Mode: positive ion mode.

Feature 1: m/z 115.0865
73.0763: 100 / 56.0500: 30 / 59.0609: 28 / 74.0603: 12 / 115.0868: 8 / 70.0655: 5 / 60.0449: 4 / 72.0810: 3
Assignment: C5H11N2O+; most likely C5H10N2O as [M+H]+. No structure assigned. It comes off at 453 s.
Candidates for C5H10N2O [M+H]+, with the chance of each: N-(1-aminopropylidene)acetamide, CCC(N)=NC(C)=O, p=0.11; N-ethanimidoyl-N-methylacetamide, CC(=N)N(C)C(C)=O, p=0.05; not listed, p=0.84
Peaks: m/z 56.0500 C3H6N+ loss of C2H5NO; m/z 59.0609 C2H7N2+ loss of C3H4O; m/z 70.0655 C4H8N+ loss of CH3NO; m/z 73.0763 C3H9N2+ loss of C2H2O; m/z 74.0603 C3H8NO+ loss of C2H3N; m/z 115.0868 C5H11N2O+ (precursor)

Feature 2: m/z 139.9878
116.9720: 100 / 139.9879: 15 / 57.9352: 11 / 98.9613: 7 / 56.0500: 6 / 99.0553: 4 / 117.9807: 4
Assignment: No annotation. It comes off at 428 s.

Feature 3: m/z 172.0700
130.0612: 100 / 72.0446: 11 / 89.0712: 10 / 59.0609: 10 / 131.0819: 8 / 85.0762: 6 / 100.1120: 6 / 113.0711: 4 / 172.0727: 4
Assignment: C6H10N3O3+; most likely C6H9N3O3 as [M+H]+. No structure assigned. It comes off at 454 s.
Peaks: m/z 59.0609 C2H7N2+ loss of C4H3NO3; m/z 72.0446 C3H6NO+ loss of C3H4N2O2; m/z 85.0762 C4H9N2+ loss of C2HNO3; m/z 89.0712 C3H9N2O+ loss of C3HNO2; m/z 130.0612 C4H8N3O2+ loss of C2H2O; m/z 172.0727 C6H10N3O3+ (precursor)

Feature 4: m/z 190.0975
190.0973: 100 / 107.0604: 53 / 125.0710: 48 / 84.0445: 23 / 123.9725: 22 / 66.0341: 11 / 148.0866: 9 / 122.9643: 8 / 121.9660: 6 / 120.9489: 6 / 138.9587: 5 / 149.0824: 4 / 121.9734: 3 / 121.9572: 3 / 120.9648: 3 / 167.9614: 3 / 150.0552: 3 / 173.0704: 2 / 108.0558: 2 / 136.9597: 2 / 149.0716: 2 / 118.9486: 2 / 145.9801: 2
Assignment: C10H12N3O+; most likely C10H11N3O as [M+H]+. No structure assigned. It comes off at 421 s.
Candidates for C10H11N3O [M+H]+, with the chance of each: Cc1cc(C)n2c(=O)cc(C)nc2n1 (in silico), p=0.20; not listed, p=0.80
Peaks: m/z 66.0341 C4H4N+ loss of C6H8N2O; m/z 84.0445 C4H6NO+ loss of C6H6N2; m/z 107.0604 C6H7N2+ loss of C4H5NO; m/z 125.0710 C6H9N2O+ loss of C4H3N; m/z 148.0866 C8H10N3+ loss of C2H2O; m/z 190.0973 C10H12N3O+ (precursor)

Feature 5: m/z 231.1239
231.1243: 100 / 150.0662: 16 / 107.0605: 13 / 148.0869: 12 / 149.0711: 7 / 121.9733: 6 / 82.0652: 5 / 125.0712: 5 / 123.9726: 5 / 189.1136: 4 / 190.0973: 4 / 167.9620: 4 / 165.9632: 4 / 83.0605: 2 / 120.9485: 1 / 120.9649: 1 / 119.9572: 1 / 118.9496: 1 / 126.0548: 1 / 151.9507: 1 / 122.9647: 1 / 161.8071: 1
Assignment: C12H15N4O+; most likely C12H14N4O as [M+H]+. No structure assigned. It comes off at 440 s.
Candidates for C12H14N4O [M+H]+, with the chance of each: Cc1cc(-n2c(C)nc(C)cc2=O)nc(C)n1 (in silico), p=0.06; Cc1cc(N2N=C(C3CC3)CC2=O)nc(C)n1, p=0.04; not listed, p=0.90
Peaks: m/z 82.0652 C5H8N+ loss of C7H7N3O; m/z 83.0605 C4H7N2+ loss of C8H8N2O; m/z 107.0605 C6H7N2+ loss of C6H8N2O; m/z 125.0712 C6H9N2O+ loss of C6H6N2; m/z 148.0869 C8H10N3+ loss of C4H5NO; m/z 149.0711 C8H9N2O+ loss of C4H6N2; m/z 150.0662 C7H8N3O+ loss of C5H7N; m/z 189.1136 C10H13N4+ loss of C2H2O; m/z 190.0973 C10H12N3O+ loss of C2H3N; m/z 231.1243 C12H15N4O+ (precursor)

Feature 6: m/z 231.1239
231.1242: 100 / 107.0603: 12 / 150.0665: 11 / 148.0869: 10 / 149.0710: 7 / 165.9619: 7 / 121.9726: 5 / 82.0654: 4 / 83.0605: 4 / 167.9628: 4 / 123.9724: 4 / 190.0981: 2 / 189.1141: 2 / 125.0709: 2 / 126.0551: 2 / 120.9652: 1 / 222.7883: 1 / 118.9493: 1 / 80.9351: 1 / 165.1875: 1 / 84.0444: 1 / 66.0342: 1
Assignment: C12H15N4O+; most likely C12H14N4O as [M+H]+. No structure assigned. It comes off at 418 s.
Candidates for C12H14N4O [M+H]+, with the chance of each: Cc1cc(-n2c(C)nc(C)cc2=O)nc(C)n1 (in silico), p=0.06; Cc1cc(N2N=C(C3CC3)CC2=O)nc(C)n1, p=0.04; not listed, p=0.90
Peaks: m/z 66.0342 C4H4N+ loss of C8H11N3O; m/z 82.0654 C5H8N+ loss of C7H7N3O; m/z 83.0605 C4H7N2+ loss of C8H8N2O; m/z 84.0444 C4H6NO+ loss of C8H9N3; m/z 107.0603 C6H7N2+ loss of C6H8N2O; m/z 125.0709 C6H9N2O+ loss of C6H6N2; m/z 148.0869 C8H10N3+ loss of C4H5NO; m/z 149.0710 C8H9N2O+ loss of C4H6N2; m/z 150.0665 C7H8N3O+ loss of C5H7N; m/z 189.1141 C10H13N4+ loss of C2H2O; m/z 190.0981 C10H12N3O+ loss of C2H3N; m/z 231.1242 C12H15N4O+ (precursor)

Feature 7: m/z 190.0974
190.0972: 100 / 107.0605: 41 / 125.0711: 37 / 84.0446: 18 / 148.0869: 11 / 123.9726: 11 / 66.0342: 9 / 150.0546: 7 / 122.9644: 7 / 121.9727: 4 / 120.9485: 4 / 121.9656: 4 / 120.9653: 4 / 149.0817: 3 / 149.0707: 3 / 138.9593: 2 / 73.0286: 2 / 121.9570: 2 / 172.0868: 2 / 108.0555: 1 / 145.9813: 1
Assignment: C10H12N3O+; most likely C10H11N3O as [M+H]+. No structure assigned. It comes off at 442 s.
Candidates for C10H11N3O [M+H]+, with the chance of each: Cc1cc(C)n2c(=O)cc(C)nc2n1 (in silico), p=0.20; not listed, p=0.80
Peaks: m/z 66.0342 C4H4N+ loss of C6H8N2O; m/z 84.0446 C4H6NO+ loss of C6H6N2; m/z 107.0605 C6H7N2+ loss of C4H5NO; m/z 125.0711 C6H9N2O+ loss of C4H3N; m/z 148.0869 C8H10N3+ loss of C2H2O; m/z 149.0707 C8H9N2O+ loss of C2H3N; m/z 172.0868 C10H10N3+ loss of H2O; m/z 190.0972 C10H12N3O+ (precursor)

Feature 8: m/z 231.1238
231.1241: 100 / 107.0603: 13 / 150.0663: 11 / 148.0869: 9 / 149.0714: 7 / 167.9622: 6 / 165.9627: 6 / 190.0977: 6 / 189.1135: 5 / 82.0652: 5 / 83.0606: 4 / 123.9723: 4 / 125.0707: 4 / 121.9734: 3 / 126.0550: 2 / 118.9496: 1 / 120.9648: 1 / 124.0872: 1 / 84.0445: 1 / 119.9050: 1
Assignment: The ion is C12H15N4O+. It comes off at 429 s.
Peaks: m/z 82.0652 C5H8N+ loss of C7H7N3O; m/z 83.0606 C4H7N2+ loss of C8H8N2O; m/z 84.0445 C4H6NO+ loss of C8H9N3; m/z 107.0603 C6H7N2+ loss of C6H8N2O; m/z 124.0872 C6H10N3+ loss of C6H5NO; m/z 125.0707 C6H9N2O+ loss of C6H6N2; m/z 148.0869 C8H10N3+ loss of C4H5NO; m/z 149.0714 C8H9N2O+ loss of C4H6N2; m/z 150.0663 C7H8N3O+ loss of C5H7N; m/z 189.1135 C10H13N4+ loss of C2H2O; m/z 190.0977 C10H12N3O+ loss of C2H3N; m/z 231.1241 C12H15N4O+ (precursor)

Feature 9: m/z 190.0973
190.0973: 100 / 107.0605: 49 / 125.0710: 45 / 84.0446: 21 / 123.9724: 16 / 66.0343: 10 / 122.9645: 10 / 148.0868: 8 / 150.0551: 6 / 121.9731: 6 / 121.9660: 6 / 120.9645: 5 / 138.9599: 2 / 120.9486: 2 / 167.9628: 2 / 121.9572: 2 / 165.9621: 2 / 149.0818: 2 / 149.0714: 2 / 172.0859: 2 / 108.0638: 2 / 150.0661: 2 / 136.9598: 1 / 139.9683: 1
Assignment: C10H12N3O+; most likely C10H11N3O as [M+H]+. No structure assigned. It comes off at 432 s.
Candidates for C10H11N3O [M+H]+, with the chance of each: Cc1cc(C)n2c(=O)cc(C)nc2n1 (in silico), p=0.20; not listed, p=0.80
Peaks: m/z 66.0343 C4H4N+ loss of C6H8N2O; m/z 84.0446 C4H6NO+ loss of C6H6N2; m/z 107.0605 C6H7N2+ loss of C4H5NO; m/z 125.0710 C6H9N2O+ loss of C4H3N; m/z 148.0868 C8H10N3+ loss of C2H2O; m/z 190.0973 C10H12N3O+ (precursor)

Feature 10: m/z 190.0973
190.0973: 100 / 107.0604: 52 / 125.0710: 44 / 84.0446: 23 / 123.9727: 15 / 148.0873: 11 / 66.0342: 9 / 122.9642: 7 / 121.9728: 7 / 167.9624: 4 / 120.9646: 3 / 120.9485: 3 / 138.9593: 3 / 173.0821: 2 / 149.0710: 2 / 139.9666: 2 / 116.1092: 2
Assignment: C10H12N3O+; most likely C10H11N3O as [M+H]+. No structure assigned. It comes off at 410 s.
Candidates for C10H11N3O [M+H]+, with the chance of each: Cc1cc(C)n2c(=O)cc(C)nc2n1 (in silico), p=0.20; not listed, p=0.80
Peaks: m/z 66.0342 C4H4N+ loss of C6H8N2O; m/z 84.0446 C4H6NO+ loss of C6H6N2; m/z 107.0604 C6H7N2+ loss of C4H5NO; m/z 125.0710 C6H9N2O+ loss of C4H3N; m/z 148.0873 C8H10N3+ loss of C2H2O; m/z 149.0710 C8H9N2O+ loss of C2H3N; m/z 190.0973 C10H12N3O+ (precursor)

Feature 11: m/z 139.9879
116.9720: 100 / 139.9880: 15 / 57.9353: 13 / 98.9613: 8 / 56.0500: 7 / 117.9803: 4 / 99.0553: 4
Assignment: Unknown. It comes off at 417 s.

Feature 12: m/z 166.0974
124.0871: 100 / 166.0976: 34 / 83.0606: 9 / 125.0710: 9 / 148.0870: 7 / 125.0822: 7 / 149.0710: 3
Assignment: C8H12N3O+; most likely C8H11N3O as [M+H]+. No structure assigned. It comes off at 452 s.
Candidates for C8H11N3O [M+H]+, with the chance of each: N-(2,5-dimethylpyrimidin-4-yl)acetamide, CC(=O)Nc1nc(C)ncc1C (in silico), p=0.09; CC(=O)Nc1cnc(C)nc1C (in silico), p=0.04; CC(=O)Nc1nc(C)cnc1C (in silico), p=0.04; not listed, p=0.83
Peaks: m/z 83.0606 C4H7N2+ loss of C4H5NO; m/z 124.0871 C6H10N3+ loss of C2H2O; m/z 125.0710 C6H9N2O+ loss of C2H3N; m/z 148.0870 C8H10N3+ loss of H2O; m/z 166.0976 C8H12N3O+ (precursor)

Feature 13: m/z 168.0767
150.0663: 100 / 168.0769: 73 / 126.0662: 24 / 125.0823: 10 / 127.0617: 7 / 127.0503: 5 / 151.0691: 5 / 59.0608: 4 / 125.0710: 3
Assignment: C7H10N3O2+; most likely C7H9N3O2 as [M+H]+. No structure assigned. It comes off at 427 s.
Candidates for C7H9N3O2 [M+H]+, with the chance of each: N-(6-methoxypyrimidin-4-yl)acetamide, COc1cc(NC(C)=O)ncn1, p=0.06; CC(=O)c1c(N)nc(C)[nH]c1=O (in silico), p=0.04; N-(2-methyl-6-oxo-1H-pyrimidin-4-yl)acetamide, CC(=O)Nc1cc(=O)[nH]c(C)n1 (in silico), p=0.03; not listed, p=0.87
Peaks: m/z 59.0608 C2H7N2+ loss of C5H3NO2; m/z 126.0662 C5H8N3O+ loss of C2H2O; m/z 127.0503 C5H7N2O2+ loss of C2H3N; m/z 150.0663 C7H8N3O+ loss of H2O; m/z 168.0769 C7H10N3O2+ (precursor)

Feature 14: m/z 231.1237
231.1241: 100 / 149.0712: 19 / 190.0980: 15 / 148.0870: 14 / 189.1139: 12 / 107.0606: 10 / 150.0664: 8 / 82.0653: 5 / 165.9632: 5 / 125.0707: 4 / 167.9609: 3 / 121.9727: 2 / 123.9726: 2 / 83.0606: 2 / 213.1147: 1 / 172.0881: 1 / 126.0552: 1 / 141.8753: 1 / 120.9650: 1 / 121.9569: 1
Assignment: The ion is C12H15N4O+. It comes off at 450 s.
Peaks: m/z 82.0653 C5H8N+ loss of C7H7N3O; m/z 83.0606 C4H7N2+ loss of C8H8N2O; m/z 107.0606 C6H7N2+ loss of C6H8N2O; m/z 125.0707 C6H9N2O+ loss of C6H6N2; m/z 148.0870 C8H10N3+ loss of C4H5NO; m/z 149.0712 C8H9N2O+ loss of C4H6N2; m/z 150.0664 C7H8N3O+ loss of C5H7N; m/z 189.1139 C10H13N4+ loss of C2H2O; m/z 190.0980 C10H12N3O+ loss of C2H3N; m/z 213.1147 C12H13N4+ loss of H2O; m/z 231.1241 C12H15N4O+ (precursor)

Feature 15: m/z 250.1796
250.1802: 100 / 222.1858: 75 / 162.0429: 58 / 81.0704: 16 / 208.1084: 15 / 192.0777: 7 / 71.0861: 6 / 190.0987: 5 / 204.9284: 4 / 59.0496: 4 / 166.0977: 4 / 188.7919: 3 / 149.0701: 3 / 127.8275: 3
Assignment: C15H24NO2+; most likely C15H23NO2 as [M+H]+. No structure assigned. Class: Pyridines and derivatives. It comes off at 431 s.
Candidates for C15H23NO2 [M+H]+, with the chance of each: 5-nonylpyridine-2-carboxylic acid, CCCCCCCCCc1ccc(C(=O)O)nc1, p=0.18; not listed, p=0.82
Peaks: m/z 59.0496 C3H7O+ loss of C12H17NO; m/z 71.0861 C5H11+ loss of C10H13NO2; m/z 81.0704 C6H9+ loss of C9H15NO2; m/z 222.1858 C14H24NO+ loss of CO; m/z 250.1802 C15H24NO2+ (precursor)

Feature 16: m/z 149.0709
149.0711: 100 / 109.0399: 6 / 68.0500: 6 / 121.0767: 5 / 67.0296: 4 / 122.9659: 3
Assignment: C8H9N2O+; most likely C8H8N2O as [M+H]+. No structure assigned. It comes off at 417 s.
Candidates for C8H8N2O [M+H]+, with the chance of each: 7-methylidene-5,6-dihydropyrano[2,3-d]pyrimidine, C=C1CCc2cncnc2O1, p=0.28; Cc1cnc2n1C=CCC2=O (in silico), p=0.03; not listed, p=0.69
Peaks: m/z 67.0296 C3H3N2+ loss of C5H6O; m/z 68.0500 C4H6N+ loss of C4H3NO; m/z 109.0399 C5H5N2O+ loss of C3H4; m/z 121.0767 C7H9N2+ loss of CO; m/z 149.0711 C8H9N2O+ (precursor)

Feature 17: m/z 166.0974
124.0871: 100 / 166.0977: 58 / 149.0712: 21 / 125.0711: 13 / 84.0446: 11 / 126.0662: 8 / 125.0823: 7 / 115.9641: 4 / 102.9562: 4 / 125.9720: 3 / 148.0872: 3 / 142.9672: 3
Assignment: The ion is C8H12N3O+. It comes off at 442 s.
Peaks: m/z 84.0446 C4H6NO+ loss of C4H6N2; m/z 124.0871 C6H10N3+ loss of C2H2O; m/z 125.0711 C6H9N2O+ loss of C2H3N; m/z 126.0662 C5H8N3O+ loss of C3H4; m/z 149.0712 C8H9N2O+ loss of NH3; m/z 166.0977 C8H12N3O+ (precursor)

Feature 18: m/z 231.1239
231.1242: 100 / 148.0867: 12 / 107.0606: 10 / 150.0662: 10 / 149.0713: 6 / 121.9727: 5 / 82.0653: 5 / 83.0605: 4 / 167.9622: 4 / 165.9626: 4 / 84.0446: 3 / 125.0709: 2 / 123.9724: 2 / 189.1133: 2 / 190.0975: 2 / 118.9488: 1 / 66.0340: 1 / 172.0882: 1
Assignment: C12H15N4O+; most likely C12H14N4O as [M+H]+. No structure assigned. It comes off at 407 s.
Candidates for C12H14N4O [M+H]+, with the chance of each: Cc1cc(-n2c(C)nc(C)cc2=O)nc(C)n1 (in silico), p=0.06; Cc1cc(N2N=C(C3CC3)CC2=O)nc(C)n1, p=0.04; not listed, p=0.90
Peaks: m/z 66.0340 C4H4N+ loss of C8H11N3O; m/z 82.0653 C5H8N+ loss of C7H7N3O; m/z 83.0605 C4H7N2+ loss of C8H8N2O; m/z 84.0446 C4H6NO+ loss of C8H9N3; m/z 107.0606 C6H7N2+ loss of C6H8N2O; m/z 125.0709 C6H9N2O+ loss of C6H6N2; m/z 148.0867 C8H10N3+ loss of C4H5NO; m/z 149.0713 C8H9N2O+ loss of C4H6N2; m/z 150.0662 C7H8N3O+ loss of C5H7N; m/z 189.1133 C10H13N4+ loss of C2H2O; m/z 190.0975 C10H12N3O+ loss of C2H3N; m/z 231.1242 C12H15N4O+ (precursor)

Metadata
Source given for the study: environmental samples
Instrument: Q Exactive
Preparation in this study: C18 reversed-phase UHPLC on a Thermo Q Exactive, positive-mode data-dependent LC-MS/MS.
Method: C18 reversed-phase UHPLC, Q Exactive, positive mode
Study: EMP 500 Metabolomics
